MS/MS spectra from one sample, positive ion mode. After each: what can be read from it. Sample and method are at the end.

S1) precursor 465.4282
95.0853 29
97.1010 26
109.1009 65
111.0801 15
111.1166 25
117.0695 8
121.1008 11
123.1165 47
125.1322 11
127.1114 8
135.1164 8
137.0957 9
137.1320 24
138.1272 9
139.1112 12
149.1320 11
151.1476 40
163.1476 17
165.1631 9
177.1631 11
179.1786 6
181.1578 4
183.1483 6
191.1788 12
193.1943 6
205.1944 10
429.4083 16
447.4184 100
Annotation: Composition C30H57O3+; not identified further. Confidence 0.97. It comes off at 32.8 min.
Assigned peaks: 447.4184: C30H55O2+; 429.4083: C30H53O+; 205.1944: C15H25+; 193.1943: C14H25+; 191.1788: C14H23+; 181.1578: C12H21O+; 179.1786: C13H23+; 177.1631: C13H21+; 165.1631: C12H21+; 163.1476: C12H19+; 151.1476: C11H19+; 149.1320: C11H17+; 139.1112: C9H15O+; 137.1320: C10H17+; 137.0957: C9H13O+; 135.1164: C10H15+; 127.1114: C8H15O+; 125.1322: C9H17+; 123.1165: C9H15+; 121.1008: C9H13+; 117.0695: C9H9+; 111.1166: C8H15+; 111.0801: C7H11O+; 109.1009: C8H13+; 97.1010: C7H13+; 95.0853: C7H11+

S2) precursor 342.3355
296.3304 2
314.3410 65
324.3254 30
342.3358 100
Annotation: Ion C21H44NO2+, likely [M+H]+ of C21H43NO2; structure open. Confidence 0.89. It comes off at 33.7 min.
Assigned peaks: 342.3358: C21H44NO2+ precursor; 324.3254: C21H42NO+; 314.3410: C20H44NO+

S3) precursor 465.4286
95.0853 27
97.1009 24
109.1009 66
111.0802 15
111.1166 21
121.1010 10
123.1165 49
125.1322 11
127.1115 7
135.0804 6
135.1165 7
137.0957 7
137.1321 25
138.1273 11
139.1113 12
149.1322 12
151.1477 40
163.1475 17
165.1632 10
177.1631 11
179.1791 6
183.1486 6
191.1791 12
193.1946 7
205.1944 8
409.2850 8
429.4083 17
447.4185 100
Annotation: Composition C30H57O3+; not identified further. Confidence 0.97. It comes off at 33.9 min.
Assigned peaks: 447.4185: C30H55O2+; 429.4083: C30H53O+; 205.1944: C15H25+; 193.1946: C14H25+; 191.1791: C14H23+; 179.1791: C13H23+; 177.1631: C13H21+; 165.1632: C12H21+; 163.1475: C12H19+; 151.1477: C11H19+; 149.1322: C11H17+; 139.1113: C9H15O+; 137.1321: C10H17+; 137.0957: C9H13O+; 135.1165: C10H15+; 135.0804: C9H11O+; 127.1115: C8H15O+; 125.1322: C9H17+; 123.1165: C9H15+; 121.1010: C9H13+; 111.1166: C8H15+; 111.0802: C7H11O+; 109.1009: C8H13+; 97.1009: C7H13+; 95.0853: C7H11+

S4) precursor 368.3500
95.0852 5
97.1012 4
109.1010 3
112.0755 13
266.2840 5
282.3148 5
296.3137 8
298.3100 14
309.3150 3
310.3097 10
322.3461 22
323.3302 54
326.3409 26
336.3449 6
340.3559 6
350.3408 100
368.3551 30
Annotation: C23H46NO2+ fits the precursor and fragments; [M+H]+ of C23H45NO2. Structure not assigned. It comes off at 35.2 min.
Assigned peaks: 368.3551: C23H46NO2+ precursor; 350.3408: C23H44NO+; 340.3559: C22H46NO+; 326.3409: C21H44NO+; 323.3302: C22H43O+; 322.3461: C22H44N+; 310.3097: C20H40NO+; 298.3100: C19H40NO+; 282.3148: C19H40N+; 266.2840: C18H36N+; 112.0755: C6H10NO+; 95.0852: C7H11+

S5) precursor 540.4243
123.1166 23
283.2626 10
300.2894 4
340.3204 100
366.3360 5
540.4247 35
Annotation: Ion C31H58NO6+, likely [M+H]+ of C31H57NO6; structure open. Class: Fatty Acyls. Confidence 0.92. It comes off at 35.2 min.
Assigned peaks: 540.4247: C31H58NO6+ precursor; 366.3360: C23H44NO2+; 340.3204: C21H42NO2+; 300.2894: C18H38NO2+; 283.2626: C18H35O2+; 123.1166: C9H15+
Ranked candidates for C31H57NO6 [M+H]+: CCCCCCCCCCCCCCCC(=O)OCCN1C(C)(C)CC(OC(=O)CCC(=O)O)CC1(C)C (in silico) 0.22; something else 0.78

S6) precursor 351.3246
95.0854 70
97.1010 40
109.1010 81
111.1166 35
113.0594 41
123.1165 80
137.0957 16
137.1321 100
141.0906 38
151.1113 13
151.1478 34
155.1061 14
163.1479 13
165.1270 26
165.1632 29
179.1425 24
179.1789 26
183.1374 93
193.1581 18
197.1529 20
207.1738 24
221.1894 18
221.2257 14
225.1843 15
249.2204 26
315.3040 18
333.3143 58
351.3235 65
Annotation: Composition C23H43O2+; not identified further. Confidence 0.98. It comes off at 35.7 min.
Assigned peaks: 351.3235: C23H43O2+ precursor; 333.3143: C23H41O+; 315.3040: C23H39+; 249.2204: C17H29O+; 225.1843: C14H25O2+; 221.2257: C16H29+; 221.1894: C15H25O+; 207.1738: C14H23O+; 197.1529: C12H21O2+; 193.1581: C13H21O+; 183.1374: C11H19O2+; 179.1789: C13H23+; 179.1425: C12H19O+; 165.1632: C12H21+; 165.1270: C11H17O+; 163.1479: C12H19+; 155.1061: C9H15O2+; 151.1478: C11H19+; 151.1113: C10H15O+; 141.0906: C8H13O2+; 137.1321: C10H17+; 137.0957: C9H13O+; 123.1165: C9H15+; 113.0594: C6H9O2+; 111.1166: C8H15+; 109.1010: C8H13+; 97.1010: C7H13+; 95.0854: C7H11+

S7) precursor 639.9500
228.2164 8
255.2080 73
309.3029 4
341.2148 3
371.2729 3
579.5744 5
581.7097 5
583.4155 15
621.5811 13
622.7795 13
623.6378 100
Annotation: No confident match or formula. It comes off at 35.8 min.

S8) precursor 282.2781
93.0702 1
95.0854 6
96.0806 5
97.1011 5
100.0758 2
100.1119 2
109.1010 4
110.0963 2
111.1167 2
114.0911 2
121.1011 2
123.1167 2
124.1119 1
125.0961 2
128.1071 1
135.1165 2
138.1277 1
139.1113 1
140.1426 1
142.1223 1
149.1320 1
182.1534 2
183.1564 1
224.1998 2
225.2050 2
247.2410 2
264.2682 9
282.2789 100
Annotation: Composition C18H36NO+; not identified further. Confidence 0.99. It comes off at 35.8 min.
Assigned peaks: 282.2789: C18H36NO+ precursor; 264.2682: C18H34N+; 247.2410: C18H31+; 224.1998: C14H26NO+; 182.1534: C11H20NO+; 149.1320: C11H17+; 142.1223: C8H16NO+; 140.1426: C9H18N+; 139.1113: C9H15O+; 138.1277: C9H16N+; 135.1165: C10H15+; 128.1071: C7H14NO+; 125.0961: C8H13O+; 124.1119: C8H14N+; 123.1167: C9H15+; 121.1011: C9H13+; 114.0911: C6H12NO+; 111.1167: C8H15+; 110.0963: C7H12N+; 109.1010: C8H13+; 100.1119: C6H14N+; 100.0758: C5H10NO+; 97.1011: C7H13+; 96.0806: C6H10N+; 95.0854: C7H11+; 93.0702: C7H9+

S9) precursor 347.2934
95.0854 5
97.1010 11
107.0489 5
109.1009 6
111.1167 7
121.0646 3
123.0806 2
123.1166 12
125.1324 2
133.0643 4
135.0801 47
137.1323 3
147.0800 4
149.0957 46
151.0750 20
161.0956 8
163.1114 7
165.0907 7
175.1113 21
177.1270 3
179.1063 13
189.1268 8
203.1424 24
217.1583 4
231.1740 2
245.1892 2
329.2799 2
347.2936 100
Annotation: Composition C23H39O2+; not identified further. Confidence 0.93. It comes off at 35.9 min.
Assigned peaks: 347.2936: C23H39O2+ precursor; 245.1892: C17H25O+; 231.1740: C16H23O+; 217.1583: C15H21O+; 203.1424: C14H19O+; 189.1268: C13H17O+; 179.1063: C11H15O2+; 177.1270: C12H17O+; 175.1113: C12H15O+; 165.0907: C10H13O2+; 163.1114: C11H15O+; 161.0956: C11H13O+; 151.0750: C9H11O2+; 149.0957: C10H13O+; 147.0800: C10H11O+; 137.1323: C10H17+; 135.0801: C9H11O+; 133.0643: C9H9O+; 123.1166: C9H15+; 123.0806: C8H11O+; 121.0646: C8H9O+; 111.1167: C8H15+; 109.1009: C8H13+; 107.0489: C7H7O+; 97.1010: C7H13+; 95.0854: C7H11+

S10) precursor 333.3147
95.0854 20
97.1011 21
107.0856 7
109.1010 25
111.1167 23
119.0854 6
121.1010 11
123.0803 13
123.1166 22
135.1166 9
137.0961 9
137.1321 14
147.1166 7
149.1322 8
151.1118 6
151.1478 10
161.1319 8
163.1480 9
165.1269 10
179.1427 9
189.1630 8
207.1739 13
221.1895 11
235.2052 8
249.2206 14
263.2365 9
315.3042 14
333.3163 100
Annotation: Composition C23H41O+; not identified further. Confidence 0.99. It comes off at 36.0 min.
Assigned peaks: 333.3163: C23H41O+ precursor; 315.3042: C23H39+; 263.2365: C18H31O+; 249.2206: C17H29O+; 235.2052: C16H27O+; 221.1895: C15H25O+; 207.1739: C14H23O+; 189.1630: C14H21+; 179.1427: C12H19O+; 165.1269: C11H17O+; 163.1480: C12H19+; 161.1319: C12H17+; 151.1478: C11H19+; 151.1118: C10H15O+; 149.1322: C11H17+; 147.1166: C11H15+; 137.1321: C10H17+; 137.0961: C9H13O+; 135.1166: C10H15+; 123.1166: C9H15+; 123.0803: C8H11O+; 121.1010: C9H13+; 119.0854: C9H11+; 111.1167: C8H15+; 109.1010: C8H13+; 107.0856: C8H11+; 97.1011: C7H13+; 95.0854: C7H11+

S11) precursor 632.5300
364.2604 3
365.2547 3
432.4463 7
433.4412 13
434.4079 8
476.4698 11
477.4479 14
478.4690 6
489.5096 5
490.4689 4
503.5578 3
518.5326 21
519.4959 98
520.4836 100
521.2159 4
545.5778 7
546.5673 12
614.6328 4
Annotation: Unknown. It comes off at 36.5 min.

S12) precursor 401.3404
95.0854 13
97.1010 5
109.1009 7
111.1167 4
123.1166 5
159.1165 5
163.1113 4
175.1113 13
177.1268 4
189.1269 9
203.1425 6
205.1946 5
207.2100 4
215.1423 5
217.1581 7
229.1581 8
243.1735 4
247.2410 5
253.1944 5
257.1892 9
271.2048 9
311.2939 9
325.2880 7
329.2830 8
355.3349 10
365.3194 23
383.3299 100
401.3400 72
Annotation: Composition C27H45O2+; not identified further. Confidence 1.00. It comes off at 36.7 min.
Assigned peaks: 401.3400: C27H45O2+ precursor; 383.3299: C27H43O+; 365.3194: C27H41+; 355.3349: C26H43+; 329.2830: C23H37O+; 325.2880: C24H37+; 311.2939: C20H39O2+; 271.2048: C19H27O+; 257.1892: C18H25O+; 247.2410: C18H31+; 243.1735: C17H23O+; 229.1581: C16H21O+; 217.1581: C15H21O+; 215.1423: C15H19O+; 207.2100: C15H27+; 205.1946: C15H25+; 203.1425: C14H19O+; 189.1269: C13H17O+; 177.1268: C12H17O+; 175.1113: C12H15O+; 163.1113: C11H15O+; 159.1165: C12H15+; 123.1166: C9H15+; 111.1167: C8H15+; 109.1009: C8H13+; 97.1010: C7H13+; 95.0854: C7H11+

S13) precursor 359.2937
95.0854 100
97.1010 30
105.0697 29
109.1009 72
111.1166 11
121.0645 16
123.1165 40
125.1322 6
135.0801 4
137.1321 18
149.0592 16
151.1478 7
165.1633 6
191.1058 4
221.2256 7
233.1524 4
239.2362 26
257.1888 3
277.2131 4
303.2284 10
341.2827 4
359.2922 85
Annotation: Composition C24H39O2+; not identified further. Confidence 0.99. It comes off at 36.8 min.
Assigned peaks: 359.2922: C24H39O2+ precursor; 239.2362: C16H31O+; 221.2256: C16H29+; 191.1058: C12H15O2+; 165.1633: C12H21+; 151.1478: C11H19+; 149.0592: C9H9O2+; 137.1321: C10H17+; 125.1322: C9H17+; 123.1165: C9H15+; 121.0645: C8H9O+; 111.1166: C8H15+; 109.1009: C8H13+; 105.0697: C8H9+; 97.1010: C7H13+; 95.0854: C7H11+

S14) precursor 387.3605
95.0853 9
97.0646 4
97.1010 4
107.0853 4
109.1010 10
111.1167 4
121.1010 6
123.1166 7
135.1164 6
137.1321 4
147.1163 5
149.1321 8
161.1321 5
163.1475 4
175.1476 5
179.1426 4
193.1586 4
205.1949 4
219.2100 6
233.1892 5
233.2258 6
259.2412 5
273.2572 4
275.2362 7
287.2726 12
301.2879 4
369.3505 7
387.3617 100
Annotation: Composition C27H47O+; not identified further. Confidence 1.00. It comes off at 37.2 min.
Assigned peaks: 387.3617: C27H47O+ precursor; 369.3505: C27H45+; 301.2879: C22H37+; 287.2726: C21H35+; 275.2362: C19H31O+; 273.2572: C20H33+; 259.2412: C19H31+; 233.2258: C17H29+; 233.1892: C16H25O+; 219.2100: C16H27+; 205.1949: C15H25+; 193.1586: C13H21O+; 179.1426: C12H19O+; 175.1476: C13H19+; 163.1475: C12H19+; 161.1321: C12H17+; 149.1321: C11H17+; 147.1163: C11H15+; 137.1321: C10H17+; 135.1164: C10H15+; 123.1166: C9H15+; 121.1010: C9H13+; 111.1167: C8H15+; 109.1010: C8H13+; 107.0853: C8H11+; 97.1010: C7H13+; 97.0646: C6H9O+; 95.0853: C7H11+

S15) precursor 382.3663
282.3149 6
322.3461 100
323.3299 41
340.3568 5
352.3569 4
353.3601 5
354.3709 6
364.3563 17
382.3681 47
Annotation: Ion C24H48NO2+, likely [M+H]+ of C24H47NO2; structure open. Confidence 0.94. It comes off at 37.9 min.
Assigned peaks: 382.3681: C24H48NO2+ precursor; 364.3563: C24H46NO+; 354.3709: C23H48NO+; 352.3569: C23H46NO+; 340.3568: C22H46NO+; 323.3299: C22H43O+; 322.3461: C22H44N+; 282.3149: C19H40N+

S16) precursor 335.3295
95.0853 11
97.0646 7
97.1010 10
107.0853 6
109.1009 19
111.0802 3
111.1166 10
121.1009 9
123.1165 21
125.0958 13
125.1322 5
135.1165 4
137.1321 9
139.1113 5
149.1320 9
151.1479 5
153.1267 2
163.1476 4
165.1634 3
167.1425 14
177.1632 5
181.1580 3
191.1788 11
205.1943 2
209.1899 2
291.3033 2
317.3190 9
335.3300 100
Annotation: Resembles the [M+H-H2O]+ spectrum of Lactobacillic acid (CCCCCCC1CC1CCCCCCCCCC(=O)O, m/z 279.2682); the precursor differs by +C4H8. 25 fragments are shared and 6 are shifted. That gives C23H43O+. The link is tentative. It comes off at 38.1 min.
Assigned peaks: 335.3300: C23H43O+ precursor; 317.3190: C23H41+; 209.1899: C14H25O+; 205.1943: C15H25+; 191.1788: C14H23+; 181.1580: C12H21O+; 177.1632: C13H21+; 167.1425: C11H19O+; 165.1634: C12H21+; 163.1476: C12H19+; 153.1267: C10H17O+; 151.1479: C11H19+; 149.1320: C11H17+; 139.1113: C9H15O+; 137.1321: C10H17+; 135.1165: C10H15+; 125.1322: C9H17+; 125.0958: C8H13O+; 123.1165: C9H15+; 121.1009: C9H13+; 111.1166: C8H15+; 111.0802: C7H11O+; 109.1009: C8H13+; 107.0853: C8H11+; 97.1010: C7H13+; 97.0646: C6H9O+; 95.0853: C7H11+

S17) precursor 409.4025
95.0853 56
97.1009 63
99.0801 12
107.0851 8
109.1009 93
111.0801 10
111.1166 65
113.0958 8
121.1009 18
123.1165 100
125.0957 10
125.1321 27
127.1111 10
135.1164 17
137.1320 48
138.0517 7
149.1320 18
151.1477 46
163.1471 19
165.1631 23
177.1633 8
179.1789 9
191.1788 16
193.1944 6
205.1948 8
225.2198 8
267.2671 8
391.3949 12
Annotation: Ion C27H53O2+, likely [M+H]+ of C27H52O2; structure open. Confidence 0.94. It comes off at 38.3 min.
Assigned peaks: 391.3949: C27H51O+; 267.2671: C18H35O+; 225.2198: C15H29O+; 205.1948: C15H25+; 193.1944: C14H25+; 191.1788: C14H23+; 179.1789: C13H23+; 177.1633: C13H21+; 165.1631: C12H21+; 163.1471: C12H19+; 151.1477: C11H19+; 149.1320: C11H17+; 137.1320: C10H17+; 135.1164: C10H15+; 127.1111: C8H15O+; 125.1321: C9H17+; 125.0957: C8H13O+; 123.1165: C9H15+; 121.1009: C9H13+; 113.0958: C7H13O+; 111.1166: C8H15+; 111.0801: C7H11O+; 109.1009: C8H13+; 107.0851: C8H11+; 99.0801: C6H11O+; 97.1009: C7H13+; 95.0853: C7H11+

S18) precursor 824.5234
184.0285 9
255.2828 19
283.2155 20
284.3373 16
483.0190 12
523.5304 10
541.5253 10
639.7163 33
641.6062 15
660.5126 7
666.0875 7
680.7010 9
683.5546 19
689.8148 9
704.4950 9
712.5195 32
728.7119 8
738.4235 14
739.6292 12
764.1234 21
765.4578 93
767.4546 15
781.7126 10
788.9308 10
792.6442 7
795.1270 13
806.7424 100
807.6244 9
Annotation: Unassigned. It comes off at 39.7 min.

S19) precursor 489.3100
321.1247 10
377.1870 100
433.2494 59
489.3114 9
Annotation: Ion C29H46O4P+, likely [M+H]+ of C29H45O4P; structure open. Confidence 0.92. It comes off at 39.7 min.
Assigned peaks: 489.3114: C29H46O4P+ precursor; 433.2494: C25H38O4P+; 377.1870: C21H30O4P+; 321.1247: C17H22O4P+
Ranked candidates for C29H45O4P [M+H]+: bis(2,4-ditert-butylphenyl) methyl phosphate, COP(=O)(Oc1ccc(C(C)(C)C)cc1C(C)(C)C)Oc1ccc(C(C)(C)C)cc1C(C)(C)C 0.31; something else 0.69

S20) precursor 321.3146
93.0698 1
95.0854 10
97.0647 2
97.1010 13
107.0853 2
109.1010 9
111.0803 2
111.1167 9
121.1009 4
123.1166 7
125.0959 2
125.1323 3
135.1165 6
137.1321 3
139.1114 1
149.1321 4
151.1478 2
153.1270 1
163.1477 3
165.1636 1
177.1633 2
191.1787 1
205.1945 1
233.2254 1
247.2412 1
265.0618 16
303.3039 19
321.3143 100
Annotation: Composition C22H41O+; not identified further. Class: Fatty Acyls. Confidence 1.00. It comes off at 39.8 min.
Assigned peaks: 321.3143: C22H41O+ precursor; 303.3039: C22H39+; 247.2412: C18H31+; 233.2254: C17H29+; 205.1945: C15H25+; 191.1787: C14H23+; 177.1633: C13H21+; 165.1636: C12H21+; 163.1477: C12H19+; 153.1270: C10H17O+; 151.1478: C11H19+; 149.1321: C11H17+; 139.1114: C9H15O+; 137.1321: C10H17+; 135.1165: C10H15+; 125.1323: C9H17+; 125.0959: C8H13O+; 123.1166: C9H15+; 121.1009: C9H13+; 111.1167: C8H15+; 111.0803: C7H11O+; 109.1010: C8H13+; 107.0853: C8H11+; 97.1010: C7H13+; 97.0647: C6H9O+; 95.0854: C7H11+; 93.0698: C7H9+

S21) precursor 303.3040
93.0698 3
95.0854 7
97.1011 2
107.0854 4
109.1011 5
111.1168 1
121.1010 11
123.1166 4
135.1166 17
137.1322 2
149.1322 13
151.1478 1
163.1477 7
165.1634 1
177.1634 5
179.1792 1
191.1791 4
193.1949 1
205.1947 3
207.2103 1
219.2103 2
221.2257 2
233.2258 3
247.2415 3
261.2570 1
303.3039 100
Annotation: Composition C22H39+; not identified further. Confidence 1.00. It comes off at 40.1 min.
Assigned peaks: 303.3039: C22H39+ precursor; 261.2570: C19H33+; 247.2415: C18H31+; 233.2258: C17H29+; 221.2257: C16H29+; 219.2103: C16H27+; 207.2103: C15H27+; 205.1947: C15H25+; 193.1949: C14H25+; 191.1791: C14H23+; 177.1634: C13H21+; 165.1634: C12H21+; 163.1477: C12H19+; 151.1478: C11H19+; 149.1322: C11H17+; 137.1322: C10H17+; 135.1166: C10H15+; 123.1166: C9H15+; 121.1010: C9H13+; 111.1168: C8H15+; 109.1011: C8H13+; 107.0854: C8H11+; 97.1011: C7H13+; 95.0854: C7H11+; 93.0698: C7H9+
Ranked candidates for C22H38 [M+H]+: CCC=CCC=CCC=CCC=CCCCCCCCCC (in silico) 0.11; something else 0.89

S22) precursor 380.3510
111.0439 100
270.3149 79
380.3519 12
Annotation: Ion C24H46NO2+, likely [M+H]+ of C24H45NO2; structure open. Confidence 0.92. It comes off at 41.7 min.
Assigned peaks: 380.3519: C24H46NO2+ precursor; 270.3149: C18H40N+; 111.0439: C6H7O2+
Ranked candidates for C24H45NO2 [M+H]+: CCCCCCCCCCCCCCCCCCNCc1ccc(CO)o1 (in silico) 0.23; something else 0.77

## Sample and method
Sample origin: Homo sapiens
Acquired on: LTQ Orbitrap Velos
Study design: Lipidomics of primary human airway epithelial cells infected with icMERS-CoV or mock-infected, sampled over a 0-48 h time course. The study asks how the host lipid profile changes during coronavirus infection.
Material: primary human airway epithelial cells
Time: 48 h
Treatment: mock infection
Method: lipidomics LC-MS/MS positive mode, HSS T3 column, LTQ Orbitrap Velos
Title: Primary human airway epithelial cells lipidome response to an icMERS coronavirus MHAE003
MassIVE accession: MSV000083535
